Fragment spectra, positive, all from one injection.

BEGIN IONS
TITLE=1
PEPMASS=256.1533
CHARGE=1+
137.0949 100 C9H13O+
109.1014 34 C8H13+
123.0786 20 C8H11O+
139.0747 18 C8H11O2+
179.1048 17 C11H15O2+ loss of C2H7NO2
95.0851 16 C7H11+
121.1006 12 C9H13+
138.0972 12
99.0421 10 C5H7O2+
119.0836 10 C9H11+
97.0658 10
122.0714 10
125.0591 9 C7H9O2+
100.0750 8 C5H10NO+
122.1003 8
93.0669 8
180.0987 7 C10H14NO2+ loss of C3H8O2
151.0767 7
197.1129 7
135.1144 6 C10H15+
74.0592 6 C3H8NO+
110.1080 6
154.1211 6 C9H16NO+
135.0784 6 C9H11O+
151.1078 6
212.1420 6
105.0683 6 C8H9+
133.0990 6 C10H13+
END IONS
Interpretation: The ion is C13H22NO4+. RT 9.9 min.

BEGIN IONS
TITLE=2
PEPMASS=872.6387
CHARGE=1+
687.6291 100
688.6295 46
184.0721 21
689.6371 11
350.2702 9
123.0395 8
323.1414 6
283.1156 6 C14H19O6+
197.0776 5 C10H13O4+
223.0925 5 C12H15O4+
181.0805 5
533.2509 5 C25H42O10P+
415.1884 5
271.1138 4 C13H19O6+
311.1437 4
337.2786 4
195.0990 4 C11H15O3+
686.6378 4
211.0938 4 C11H15O4+
285.1310 4 C14H21O6+
179.1030 4 C11H15O2+
137.0572 4 C8H9O2+
164.0809 4
455.2256 4
267.1191 4
367.1718 4
397.1794 4
425.3874 3
END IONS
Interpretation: phosphatidylserine; PS 42:2; C48H90NO10P; [M+H]+. RT 8.7 min.

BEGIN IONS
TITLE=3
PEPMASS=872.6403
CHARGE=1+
687.6298 100
688.6323 48
184.0719 21
689.6339 10
350.2698 6
197.0767 5 C10H13O4+
263.2385 5
123.0399 4
253.0999 4 C20H13+
337.2702 4 C21H37O3+
425.3991 4
95.0850 4
81.0707 4
209.0787 4
237.1073 3
193.0844 3
251.1239 3
271.1142 3
221.1132 3
137.0556 3
195.0972 3
181.0829 3
267.1180 3
455.2218 3
85.0999 2
123.0793 2
870.6889 2
685.6061 2
END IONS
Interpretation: C48H91NO10P+; most likely C48H90NO10P as [M+H]+. No structure assigned. RT 9.2 min.

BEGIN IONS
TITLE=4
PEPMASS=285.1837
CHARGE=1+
285.1830 100 C19H25O2+ precursor
191.1049 98 C12H15O2+ loss of C7H10
243.1374 57 C16H19O2+ loss of C3H6
215.1046 57 C14H15O2+ loss of C5H10
229.1192 50 C15H17O2+ loss of C4H8
149.0578 48 C9H9O2+
217.1207 47 C14H17O2+ loss of C5H8
205.1217 38 C13H17O2+ loss of C6H8
201.0892 27 C13H13O2+ loss of C6H12
214.0982 26
185.0948 24 C13H13O+
95.0846 23 C7H11+
123.0781 23 C8H11O+
242.1285 21
131.0468 20 C9H7O+
227.1008 18
173.0571 18 C11H9O2+
203.1065 18 C13H15O2+ loss of C6H10
163.0730 17 C10H11O2+
230.1264 16
175.0737 16 C11H11O2+
183.0789 16 C13H11O+
189.0907 15 C12H13O2+ loss of C7H12
143.0836 13 C11H11+
145.0635 13 C10H9O+
157.0640 13 C11H9O+
216.1094 12
144.0570 12
END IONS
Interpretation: The ion is C19H25O2+. RT 8.0 min.

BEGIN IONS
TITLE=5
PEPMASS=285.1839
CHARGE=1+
285.1836 100 C19H25O2+ precursor
191.1056 80 C12H15O2+ loss of C7H10
229.1211 59 C15H17O2+ loss of C4H8
217.1207 59 C14H17O2+ loss of C5H8
243.1365 47 C16H19O2+ loss of C3H6
215.1052 42 C14H15O2+ loss of C5H10
149.0586 38 C9H9O2+
205.1203 36 C13H17O2+ loss of C6H8
163.0742 23 C10H11O2+
201.0885 21 C13H13O2+ loss of C6H12
242.1295 21
131.0468 17 C9H7O+
230.1250 16
173.0566 15 C11H9O2+
214.0975 14
145.0630 12 C10H9O+
183.0793 12 C13H11O+
227.1040 12 C15H15O2+ loss of C4H10
187.0738 11 C12H11O2+ loss of C7H14
244.1404 11
179.1040 11 C11H15O2+
225.1260 10 C16H17O+ loss of C3H8O
175.0738 10 C11H11O2+
157.0637 10 C11H9O+
203.1048 9 C13H15O2+ loss of C6H10
187.1091 8 C13H15O+ loss of C6H10O
155.0842 8 C12H11+
189.0888 8 C12H13O2+ loss of C7H12
END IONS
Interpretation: The ion is C19H25O2+. RT 7.9 min.

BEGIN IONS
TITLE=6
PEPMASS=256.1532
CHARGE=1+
137.0948 100 C9H13O+
139.0730 27 C8H11O2+
109.0995 25 C8H13+
179.1039 20 C11H15O2+ loss of C2H7NO2
123.0779 17 C8H11O+
95.0836 15 C7H11+
99.0413 12 C5H7O2+
121.1011 11 C9H13+
135.1144 9 C10H15+
191.1075 9
138.0966 8
111.0448 8 C6H7O2+
122.0712 7
180.0977 7
98.0610 7 C5H8NO+
151.1118 7 C10H15O+
122.0974 7
149.0931 6 C10H13O+
109.0641 6 C7H9O+
81.0683 6 C6H9+
119.0831 6 C9H11+
111.0800 5 C7H11O+
256.1553 5
97.0661 5
113.0602 4 C6H9O2+
131.0820 4
124.0816 4
159.1143 4 C12H15+ loss of CH7NO4
END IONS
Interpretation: The ion is C13H22NO4+. RT 11.8 min.

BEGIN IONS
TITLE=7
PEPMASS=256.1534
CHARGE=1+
137.0946 100 C9H13O+
179.1052 24 C11H15O2+ loss of C2H7NO2
95.0838 19 C7H11+
139.0742 17 C8H11O2+
123.0771 15
138.0959 12
107.0844 11 C8H11+
99.0429 10 C5H7O2+
135.1132 8
97.0637 8 C6H9O+
100.0731 7 C5H10NO+
122.0714 7
256.1514 6 C13H22NO4+ precursor
109.0633 6 C7H9O+
180.1052 6
105.0686 5 C8H9+
98.0579 5 C5H8NO+
109.1009 5 C8H13+
151.1086 5 C10H15O+
119.0829 5 C9H11+
93.0687 5 C7H9+
122.0957 4 C8H12N+
175.1087 4
149.0954 4
91.0521 4
135.0781 4
191.1029 4
179.1421 4
END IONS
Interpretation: The ion is C13H22NO4+. RT 11.7 min.

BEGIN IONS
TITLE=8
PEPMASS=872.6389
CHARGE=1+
687.6283 100
688.6323 48
689.6339 12
350.2677 6 C21H36NO3+
425.4005 5
263.2361 5 C18H31O+
337.2728 4 C21H37O3+
690.6368 3
95.0844 2
184.0723 2
685.6138 2
END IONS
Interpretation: PS 42:2, C48H90NO10P, [M+H]+; phosphatidylserine by its class-specific fragments. Sum composition; the individual chains are not resolved. RT 13.1 min.

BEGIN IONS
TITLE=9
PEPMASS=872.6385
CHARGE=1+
687.6286 100
688.6307 50
184.0715 16
689.6358 12
123.0405 9
350.2683 6 C21H36NO3+
197.0784 4
209.0773 4
263.2365 4
337.2725 4
425.3948 3
211.0893 3
267.1195 3
295.1496 3
181.0816 3
195.0978 3
237.1076 3
253.1018 3
323.1464 3
251.1233 3
137.0547 3
455.2234 3
193.0805 2
179.1048 2
123.1149 2
325.1583 2
438.3964 2
397.1805 2
END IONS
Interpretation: phosphatidylserine; PS 42:2; C48H90NO10P; [M+H]+. RT 10.2 min.

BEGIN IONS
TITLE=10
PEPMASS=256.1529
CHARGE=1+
137.0946 100 C9H13O+
109.1013 24 C8H13+
139.0734 18 C8H11O2+
179.1054 15 C11H15O2+ loss of C2H7NO2
123.0778 14 C8H11O+
95.0845 14 C7H11+
97.0622 12 C6H9O+
109.0629 11 C7H9O+
138.0957 10
111.0765 9
99.0425 9 C5H7O2+
111.0421 7 C6H7O2+
149.0938 7 C10H13O+
105.0692 6 C8H9+
98.0606 6 C5H8NO+
133.0618 6 C9H9O+
107.0838 6 C8H11+
93.0680 5 C7H9+
96.0832 5
100.0751 5 C5H10NO+
119.0815 5
161.0936 5 C11H13O+ loss of C2H9NO3
135.0793 5 C9H11O+
133.0961 4
131.0816 4
121.0982 4 C9H13+
256.1506 4 C13H22NO4+ precursor
136.1106 4
END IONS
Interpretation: The ion is C13H22NO4+. RT 11.2 min.

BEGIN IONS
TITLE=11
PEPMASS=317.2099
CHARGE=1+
165.0895 100 C10H13O2+
191.1052 89 C12H15O2+
217.1214 47 C14H17O2+
149.0580 43 C9H9O2+
205.1206 36 C13H17O2+
163.0742 32 C10H11O2+
215.1048 26 C14H15O2+
201.0892 25 C13H13O2+
95.0843 21 C7H11+
243.1367 20 C16H19O2+ loss of C4H10O
183.0791 17
193.0849 17
203.1064 14 C13H15O2+
131.0466 13 C9H7O+
145.0636 13 C10H9O+
175.0756 13 C11H11O2+
299.1996 13 C20H27O2+ loss of H2O
173.0571 12 C11H9O2+
257.1534 10 C17H21O2+ loss of C3H8O
177.0902 10 C11H13O2+
123.0428 9
317.2082 9 C20H29O3+ precursor
109.1002 9 C8H13+
197.0946 8
231.1372 8 C15H19O2+ loss of C5H10O
219.1353 8 C14H19O2+ loss of C6H10O
161.0569 8 C10H9O2+
171.0786 7 C12H11O+
END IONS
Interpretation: The ion is C20H29O3+. RT 7.7 min.

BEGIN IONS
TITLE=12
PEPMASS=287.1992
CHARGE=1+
217.1216 100 C14H17O2+ loss of C5H10
191.1048 92 C12H15O2+ loss of C7H12
205.1205 48 C13H17O2+ loss of C6H10
149.0580 39 C9H9O2+
163.0742 22 C10H11O2+
157.0623 18 C11H9O+
131.0476 18 C9H7O+
175.0744 16 C11H11O2+
218.1237 14
231.1376 13 C15H19O2+ loss of C4H8
203.1044 12 C13H15O2+ loss of C6H12
192.1097 11
129.0674 10 C10H9+
145.0639 10 C10H9O+
202.0971 9
189.0895 9 C12H13O2+ loss of C7H14
165.0910 9 C10H13O2+
185.0955 8 C13H13O+
179.1053 8 C11H15O2+
161.0585 7 C10H9O2+
171.0799 6 C12H11O+
285.1828 6
215.1061 5 C14H15O2+ loss of C5H12
206.1246 5
245.1520 5 C16H21O2+ loss of C3H6
287.1978 5 C19H27O2+ precursor
150.0617 5
229.1215 5 C15H17O2+ loss of C4H10
END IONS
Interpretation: The ion is C19H27O2+. Likely class: Prenol lipids. RT 7.9 min.

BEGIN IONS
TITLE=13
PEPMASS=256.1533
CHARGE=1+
137.0946 100 C9H13O+
139.0735 42 C8H11O2+
123.0788 22 C8H11O+
109.0998 22 C8H13+
179.1046 21 C11H15O2+ loss of C2H7NO2
95.0842 18 C7H11+
122.0700 14
97.0629 14 C6H9O+
98.0584 11 C5H8NO+
161.0948 10 C11H13O+ loss of C2H9NO3
121.1015 10 C9H13+
100.0738 9 C5H10NO+
138.0974 9
159.1144 9 C12H15+ loss of CH7NO4
119.0841 9 C9H11+
111.0793 8 C7H11O+
151.0737 8 C9H11O2+
99.0430 8 C5H7O2+
180.0988 7 C10H14NO2+ loss of C3H8O2
149.0948 7 C10H13O+
177.0907 7 C11H13O2+ loss of C2H9NO2
93.0693 7 C7H9+
124.0828 7
256.1541 7 C13H22NO4+ precursor
81.0696 7 C6H9+
79.0539 6 C6H7+
191.1059 6 C12H15O2+ loss of CH7NO2
173.0953 6 C12H13O+ loss of CH9NO3
END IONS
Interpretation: The ion is C13H22NO4+. RT 11.1 min.

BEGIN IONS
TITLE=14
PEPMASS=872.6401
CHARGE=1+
687.6290 100
688.6318 51
689.6331 14
184.0717 14 C5H15NO4P+
350.2677 8 C21H36NO3+
337.2758 4
123.0399 4
263.2363 4
425.4002 3
137.0560 3
237.1096 2
END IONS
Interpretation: C48H91NO10P+; most likely C48H90NO10P as [M+H]+. No structure assigned. RT 9.7 min.

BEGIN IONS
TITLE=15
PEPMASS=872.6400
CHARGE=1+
687.6288 100
688.6322 50
689.6359 14
184.0714 11 C5H15NO4P+
350.2660 7 C21H36NO3+
123.0416 6
425.3994 4
197.0785 4 C10H13O4+
337.2741 4
263.2362 4 C18H31O+
211.0911 4
209.0760 4
123.1153 3
137.0564 3
283.1142 3
237.1084 3
253.1016 3
271.1134 3
295.1463 3
179.0681 3
181.0813 3
267.1185 3
323.1471 3
81.0695 2
133.1004 2
221.1140 2
251.1254 2
223.0911 2
END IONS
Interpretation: C48H91NO10P+; most likely C48H90NO10P as [M+H]+. No structure assigned. RT 10.3 min.

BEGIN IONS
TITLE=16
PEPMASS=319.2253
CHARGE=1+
165.0894 100 C10H13O2+
191.1056 66 C12H15O2+
149.0588 35 C9H9O2+
217.1201 29 C14H17O2+
205.1204 21 C13H17O2+
163.0741 18 C10H11O2+
131.0467 9 C9H7O+
166.0925 9
203.1057 9 C13H15O2+
97.0997 8 C7H13+
175.0736 8 C11H11O2+
177.0877 8 C11H13O2+
219.1362 7 C14H19O2+
192.1088 6
95.0836 6 C7H11+
215.1059 6
245.1526 5 C16H21O2+ loss of C4H10O
145.0625 5 C10H9O+
241.1567 5 C17H21O+ loss of C3H10O2
179.1036 5 C11H15O2+
259.1681 5 C17H23O2+ loss of C3H8O
123.0451 5
193.0848 4
231.1382 4 C15H19O2+ loss of C5H12O
199.1078 4
243.1352 4
206.1223 4
189.0909 4
END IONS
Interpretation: C20H31O3+; most likely C20H30O3 as [M+H]+. No structure assigned. Likely class: Prenol lipids. RT 7.7 min.

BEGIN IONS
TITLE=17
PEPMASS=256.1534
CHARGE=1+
137.0948 100 C9H13O+
179.1048 19 C11H15O2+ loss of C2H7NO2
123.0782 17 C8H11O+
109.0995 17 C8H13+
139.0741 14 C8H11O2+
138.0992 12
95.0850 11 C7H11+
98.0577 9 C5H8NO+
122.0710 7
97.0652 6 C6H9O+
197.1125 6
149.0938 6 C10H13O+
139.1111 6 C9H15O+
125.0584 6 C7H9O2+
133.0981 5 C10H13+
173.0961 5 C12H13O+ loss of CH9NO3
136.0850 5
121.0983 5 C9H13+
161.1299 5 C12H17+ loss of CH5NO4
111.0780 4 C7H11O+
107.0843 4 C8H11+
177.0879 4
111.0417 4
161.0954 4
159.1180 4
125.0965 4
163.1074 4
161.0584 4
END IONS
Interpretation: The ion is C13H22NO4+. RT 11.8 min.

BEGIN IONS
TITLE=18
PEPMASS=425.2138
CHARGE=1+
123.0399 100
237.1095 91
179.0663 61 C8H12NaO3+
193.0813 48
181.0817 45
209.0768 43
195.0975 35
295.1502 33
293.1357 31 C14H22NaO5+
425.2127 30 C20H34NaO8+ precursor
121.0609 30 C6H10NaO+
423.1984 29
223.0918 28
235.1296 25
137.0564 24 C6H10NaO2+
267.1191 24
163.0717 24 C8H12NaO2+
251.1226 23
197.0762 21 C8H14NaO4+
221.1127 19
238.1129 19
235.0945 18 C11H16NaO4+
265.1034 18 C12H18NaO5+
277.1413 18 C14H22NaO4+
177.0860 18 C9H14NaO2+
307.1478 17
423.2291 17
253.1050 16
END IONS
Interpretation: C20H34NaO8+; most likely C20H34O8 as [M+Na]+. No structure assigned. RT 12.9 min.

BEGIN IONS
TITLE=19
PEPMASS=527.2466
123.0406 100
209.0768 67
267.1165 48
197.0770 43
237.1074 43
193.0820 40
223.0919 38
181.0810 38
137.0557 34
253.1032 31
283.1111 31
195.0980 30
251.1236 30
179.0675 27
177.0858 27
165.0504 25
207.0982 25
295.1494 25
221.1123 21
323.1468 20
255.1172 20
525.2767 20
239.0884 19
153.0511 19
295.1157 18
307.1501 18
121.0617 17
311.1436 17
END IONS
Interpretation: Unknown. RT 12.3 min.

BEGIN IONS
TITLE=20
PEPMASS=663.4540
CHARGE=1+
495.2659 100 C30H40O4P+
551.3288 61 C34H48O4P+
439.2022 36 C26H32O4P+
496.2683 35
607.3901 35 C38H56O4P+ loss of C4H8
552.3311 22
608.3940 16
440.2068 11
663.4551 9 C42H64O4P+ precursor
383.1403 9 C22H24O4P+
497.2725 6
123.0402 3
553.3339 3
137.0553 3
609.3939 3
197.0777 3
209.0779 2
341.1553 2
END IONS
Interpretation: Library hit: Tris(2,4-di-tert-butylphenyl)phosphate; C42H63O4P; [M+H]+; c1cc(C(C)(C)C)cc(C(C)(C)C)c1OP(=O)(Oc1ccc(C(C)(C)C)cc1C(C)(C)C)Oc1ccc(C(C)(C)C)cc1C(C)(C)C. RT 11.5 min.

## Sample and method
Source given for the study: food metagenome
Acquired on: maXis
Preparation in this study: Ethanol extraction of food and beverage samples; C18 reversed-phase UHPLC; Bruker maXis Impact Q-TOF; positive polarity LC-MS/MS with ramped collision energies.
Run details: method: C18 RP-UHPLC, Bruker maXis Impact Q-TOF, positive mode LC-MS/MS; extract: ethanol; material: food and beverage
Data set: Global Foodomics dataset 3500
Repository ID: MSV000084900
